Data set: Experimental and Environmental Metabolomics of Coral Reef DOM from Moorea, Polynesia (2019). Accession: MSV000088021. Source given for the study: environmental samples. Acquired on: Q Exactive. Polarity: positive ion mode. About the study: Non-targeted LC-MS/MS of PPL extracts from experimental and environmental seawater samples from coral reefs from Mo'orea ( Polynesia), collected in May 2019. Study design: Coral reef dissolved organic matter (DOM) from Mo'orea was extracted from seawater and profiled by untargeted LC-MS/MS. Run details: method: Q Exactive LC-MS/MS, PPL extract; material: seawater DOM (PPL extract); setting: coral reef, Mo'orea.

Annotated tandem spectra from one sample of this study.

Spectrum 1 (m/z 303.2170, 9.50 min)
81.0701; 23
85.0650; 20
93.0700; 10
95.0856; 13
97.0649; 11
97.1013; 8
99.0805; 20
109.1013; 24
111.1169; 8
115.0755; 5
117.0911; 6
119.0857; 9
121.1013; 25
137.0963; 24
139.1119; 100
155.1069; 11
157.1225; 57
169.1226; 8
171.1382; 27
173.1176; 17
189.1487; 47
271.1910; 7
Ion C16H31O5+, likely [M+H]+ of C16H30O5; structure open. (p = 0.90).
Peak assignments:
  81.0701 C6H9+
  85.0650 C5H9O+
  93.0700 C7H9+
  95.0856 C7H11+
  97.0649 C6H9O+
  97.1013 C7H13+
  99.0805 C6H11O+
  109.1013 C8H13+
  111.1169 C8H15+
  115.0755 C6H11O2+
  117.0911 C6H13O2+
  119.0857 C9H11+
  121.1013 C9H13+
  137.0963 C9H13O+
  139.1119 C9H15O+
  155.1069 C9H15O2+
  157.1225 C9H17O2+
  169.1226 C10H17O2+
  171.1382 C10H19O2+
  173.1176 C9H17O3+
  189.1487 C10H21O3+
  271.1910 C15H27O4+ (CH4O lost)

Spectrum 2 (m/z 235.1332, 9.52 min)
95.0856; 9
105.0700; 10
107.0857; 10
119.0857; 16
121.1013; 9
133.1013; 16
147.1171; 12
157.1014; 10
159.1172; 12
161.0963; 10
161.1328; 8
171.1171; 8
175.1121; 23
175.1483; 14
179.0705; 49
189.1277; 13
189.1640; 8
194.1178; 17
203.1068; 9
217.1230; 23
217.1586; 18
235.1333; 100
Ion C14H19O3+, likely [M+H]+ of C14H18O3; structure open. (p = 0.73).
Peak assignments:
  95.0856 C7H11+
  105.0700 C8H9+
  107.0857 C8H11+
  119.0857 C9H11+
  121.1013 C9H13+
  133.1013 C10H13+
  147.1171 C11H15+ (C3H4O3 lost)
  157.1014 C12H13+ (C2H6O3 lost)
  159.1172 C12H15+ (C2H4O3 lost)
  161.0963 C11H13O+ (C3H6O2 lost)
  161.1328 C12H17+ (C2H2O3 lost)
  171.1171 C13H15+ (CH2O2 + H2O lost)
  175.1121 C12H15O+ (C2H4O2 lost)
  179.0705 C10H11O3+ (C4H8 lost)
  189.1277 C13H17O+ (CH2O2 lost)
  203.1068 C13H15O2+ (CH4O lost)
  217.1230 C14H17O2+ (H2O lost)
  235.1333 C14H19O3+ (precursor)

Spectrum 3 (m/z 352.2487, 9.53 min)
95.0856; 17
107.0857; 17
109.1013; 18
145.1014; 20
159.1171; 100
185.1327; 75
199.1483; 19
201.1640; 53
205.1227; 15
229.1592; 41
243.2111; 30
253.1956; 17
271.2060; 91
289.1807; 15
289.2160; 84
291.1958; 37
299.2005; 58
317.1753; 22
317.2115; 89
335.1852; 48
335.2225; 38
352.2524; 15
Ion C20H34NO4+, likely [M+NH4]+ of C20H30O4; structure open. (p = 0.99).
Peak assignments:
  95.0856 C7H11+
  107.0857 C8H11+
  109.1013 C8H13+
  145.1014 C11H13+
  159.1171 C12H15+
  185.1327 C14H17+
  201.1640 C15H21+
  205.1227 C13H17O2+
  243.2111 C18H27+
  253.1956 C19H25+ (CH9NO4 lost)
  271.2060 C19H27O+ (CH7NO3 lost)
  289.1807 C18H25O3+ (C2H9NO lost)
  289.2160 C19H29O2+ (CH5NO2 lost)
  291.1958 C18H27O3+ (C2H7NO lost)
  299.2005 C20H27O2+ (2 H2O + NH3 lost)
  317.2115 C20H29O3+ (H2O + NH3 lost)
  335.2225 C20H31O4+ (NH3 lost)
  352.2524 C20H34NO4+ (precursor)

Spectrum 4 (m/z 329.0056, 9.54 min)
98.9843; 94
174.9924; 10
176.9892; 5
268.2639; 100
No confident match or formula.

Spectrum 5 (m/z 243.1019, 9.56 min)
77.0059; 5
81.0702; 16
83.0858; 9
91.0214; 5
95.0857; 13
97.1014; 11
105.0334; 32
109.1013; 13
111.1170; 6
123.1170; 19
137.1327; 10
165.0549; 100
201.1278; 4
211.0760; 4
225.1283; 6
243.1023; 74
Ion C15H15O3+, likely [M+H]+ of C15H14O3; structure open. (p = 0.98).
Peak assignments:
  81.0702 C6H9+
  95.0857 C7H11+
  105.0334 C7H5O+
  165.0549 C9H9O3+ (C6H6 lost)
  211.0760 C14H11O2+ (CH4O lost)
  243.1023 C15H15O3+ (precursor)

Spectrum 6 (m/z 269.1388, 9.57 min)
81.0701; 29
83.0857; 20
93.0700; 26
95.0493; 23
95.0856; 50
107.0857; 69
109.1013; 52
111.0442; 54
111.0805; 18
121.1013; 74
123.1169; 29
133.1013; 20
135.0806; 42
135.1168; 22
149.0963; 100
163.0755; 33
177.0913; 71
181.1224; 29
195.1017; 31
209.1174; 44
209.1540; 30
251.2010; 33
Composition C14H21O5+; not identified further. (p = 1.00).
Peak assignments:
  81.0701 C6H9+
  83.0857 C6H11+
  93.0700 C7H9+
  95.0493 C6H7O+
  95.0856 C7H11+
  107.0857 C8H11+
  109.1013 C8H13+
  111.0442 C6H7O2+
  111.0805 C7H11O+
  121.1013 C9H13+
  123.1169 C9H15+
  133.1013 C10H13+
  135.0806 C9H11O+
  135.1168 C10H15+
  149.0963 C10H13O+
  163.0755 C10H11O2+
  177.0913 C11H13O2+ (C3H8O3 lost)
  181.1224 C11H17O2+ (C3H4O3 lost)
  195.1017 C11H15O3+ (C3H6O2 lost)
  209.1174 C12H17O3+ (C2H4O2 lost)

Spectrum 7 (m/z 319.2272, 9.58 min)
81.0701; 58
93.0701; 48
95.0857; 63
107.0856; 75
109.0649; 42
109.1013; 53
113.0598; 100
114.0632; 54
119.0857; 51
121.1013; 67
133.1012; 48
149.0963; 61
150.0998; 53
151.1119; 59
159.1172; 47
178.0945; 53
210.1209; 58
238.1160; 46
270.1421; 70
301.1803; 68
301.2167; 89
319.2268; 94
Composition C20H31O3+; not identified further. (p = 1.00).
Peak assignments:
  81.0701 C6H9+
  93.0701 C7H9+
  95.0857 C7H11+
  107.0856 C8H11+
  109.0649 C7H9O+
  109.1013 C8H13+
  113.0598 C6H9O2+
  119.0857 C9H11+
  121.1013 C9H13+
  133.1012 C10H13+
  149.0963 C10H13O+
  151.1119 C10H15O+
  159.1172 C12H15+
  301.2167 C20H29O2+ (H2O lost)
  319.2268 C20H31O3+ (precursor)

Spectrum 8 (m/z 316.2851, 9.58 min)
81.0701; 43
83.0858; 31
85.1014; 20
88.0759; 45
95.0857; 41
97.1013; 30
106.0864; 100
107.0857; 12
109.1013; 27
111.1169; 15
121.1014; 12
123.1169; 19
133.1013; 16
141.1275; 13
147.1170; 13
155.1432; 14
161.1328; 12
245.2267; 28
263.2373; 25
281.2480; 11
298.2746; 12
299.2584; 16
Composition C18H38NO3+; not identified further. (p = 0.99).
Peak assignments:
  81.0701 C6H9+
  83.0858 C6H11+
  85.1014 C6H13+
  95.0857 C7H11+
  97.1013 C7H13+
  107.0857 C8H11+
  109.1013 C8H13+
  111.1169 C8H15+
  121.1014 C9H13+
  123.1169 C9H15+
  133.1013 C10H13+
  141.1275 C9H17O+
  147.1170 C11H15+
  155.1432 C10H19O+
  161.1328 C12H17+
  245.2267 C18H29+ (H9NO3 lost)
  263.2373 C18H31O+ (2 H2O + NH3 lost)
  281.2480 C18H33O2+ (H2O + NH3 lost)
  298.2746 C18H36NO2+ (H2O lost)
  299.2584 C18H35O3+ (NH3 lost)

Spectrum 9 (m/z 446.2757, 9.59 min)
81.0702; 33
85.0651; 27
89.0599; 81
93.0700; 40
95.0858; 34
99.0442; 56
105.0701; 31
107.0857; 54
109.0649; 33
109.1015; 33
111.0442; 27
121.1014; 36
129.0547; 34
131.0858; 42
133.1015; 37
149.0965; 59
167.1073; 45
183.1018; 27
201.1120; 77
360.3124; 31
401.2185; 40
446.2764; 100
Ion C22H40NO8+, likely [M+NH4]+ of C22H36O8; structure open. (p = 0.92).
Peak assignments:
  81.0702 C6H9+
  85.0651 C5H9O+
  89.0599 C4H9O2+
  93.0700 C7H9+
  95.0858 C7H11+
  99.0442 C5H7O2+
  105.0701 C8H9+
  107.0857 C8H11+
  109.0649 C7H9O+
  109.1015 C8H13+
  111.0442 C6H7O2+
  121.1014 C9H13+
  129.0547 C6H9O3+
  131.0858 C10H11+
  133.1015 C10H13+
  149.0965 C10H13O+
  167.1073 C10H15O2+
  183.1018 C10H15O3+
  201.1120 C10H17O4+
  401.2185 C20H33O8+ (C2H7N lost)
  446.2764 C22H40NO8+ (precursor)

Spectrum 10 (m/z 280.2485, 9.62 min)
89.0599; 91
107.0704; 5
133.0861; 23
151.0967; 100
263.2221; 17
Ion C14H34NO4+, likely [M+NH4]+ of C14H30O4; structure open. Likely class: Organooxygen compounds. (p = 0.99).
Possible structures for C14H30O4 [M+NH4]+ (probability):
  2-[2-(2-octoxyethoxy)ethoxy]ethanol, CCCCCCCCOCCOCCOCCO: 43%
  something else: 57%
Peak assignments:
  107.0704 C4H11O3+
  151.0967 C6H15O4+
  263.2221 C14H31O4+ (NH3 lost)

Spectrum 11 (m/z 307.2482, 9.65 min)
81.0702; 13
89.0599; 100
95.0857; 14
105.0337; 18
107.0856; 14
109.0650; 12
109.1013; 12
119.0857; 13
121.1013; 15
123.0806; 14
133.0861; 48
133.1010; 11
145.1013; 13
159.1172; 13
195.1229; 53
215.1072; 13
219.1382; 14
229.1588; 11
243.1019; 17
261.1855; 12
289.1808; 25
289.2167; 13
Ion C16H35O5+, likely [M+H]+ of C16H34O5; structure open. Likely class: Organooxygen compounds. (p = 0.97).
Possible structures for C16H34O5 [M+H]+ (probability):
  CCCCCCCCOCCOCCOCCOCCO: 28%
  something else: 72%
Peak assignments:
  81.0702 C6H9+
  89.0599 C4H9O2+
  95.0857 C7H11+
  107.0856 C8H11+
  109.0650 C7H9O+
  109.1013 C8H13+
  119.0857 C9H11+
  121.1013 C9H13+
  123.0806 C8H11O+
  133.0861 C6H13O3+
  133.1010 C10H13+
  145.1013 C11H13+
  159.1172 C12H15+
  195.1229 C8H19O5+

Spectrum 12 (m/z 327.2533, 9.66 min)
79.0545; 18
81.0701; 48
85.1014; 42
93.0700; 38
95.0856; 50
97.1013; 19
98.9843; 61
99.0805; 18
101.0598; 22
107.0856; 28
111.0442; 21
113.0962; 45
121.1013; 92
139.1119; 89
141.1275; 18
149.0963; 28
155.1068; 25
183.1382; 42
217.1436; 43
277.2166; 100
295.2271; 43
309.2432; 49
Ion C19H35O4+, likely [M+H]+ of C19H34O4; structure open. Likely class: Fatty Acyls. (p = 0.94).
Peak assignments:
  79.0545 C6H7+
  81.0701 C6H9+
  85.1014 C6H13+
  93.0700 C7H9+
  95.0856 C7H11+
  97.1013 C7H13+
  99.0805 C6H11O+
  101.0598 C5H9O2+
  107.0856 C8H11+
  111.0442 C6H7O2+
  113.0962 C7H13O+
  121.1013 C9H13+
  139.1119 C9H15O+
  141.1275 C9H17O+
  149.0963 C10H13O+
  155.1068 C9H15O2+
  183.1382 C11H19O2+
  217.1436 C11H21O4+
  277.2166 C18H29O2+ (CH6O2 lost)
  295.2271 C18H31O3+ (CH4O lost)
  309.2432 C19H33O3+ (H2O lost)
